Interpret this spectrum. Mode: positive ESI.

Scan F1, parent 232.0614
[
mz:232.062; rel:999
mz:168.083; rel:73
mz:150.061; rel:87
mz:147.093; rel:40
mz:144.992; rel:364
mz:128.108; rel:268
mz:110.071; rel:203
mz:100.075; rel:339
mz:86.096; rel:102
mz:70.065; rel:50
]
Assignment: 3[N-Morpholino]propane sulfonic acid, O=S(=O)(O)CCCN1CCOCC1; C7H15NO4S, [M+Na]+. No standard was run. Class: Oxazinanes. Eluted at 0.3 min.
Candidates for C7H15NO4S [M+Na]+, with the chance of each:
  3[N-Morpholino]propane sulfonic acid, O=S(=O)(O)CCCN1CCOCC1 94%
  not listed 6%
Annotated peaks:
  232.062 C7H15NNaO4S+ precursor
  144.992 C3H6NaO3S+
  128.108 C7H14NO+ from *CCCN1CCOCC1
  100.075 C5H10NO+ methylene-morpholinium
  86.096 C5H12N+
  70.065 C4H8N+

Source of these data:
Organism or sample type: Pseudomonas aeruginosa
Mass spectrometer: impact HD
Sample: medium: dialyzed bovine submaxillary mucin SCFM2 artificial sputum medium; extract: ethyl acetate:methanol 1:1; strain: mFLRO1; origin: cystic fibrosis clinical isolate; time: 48 h
Data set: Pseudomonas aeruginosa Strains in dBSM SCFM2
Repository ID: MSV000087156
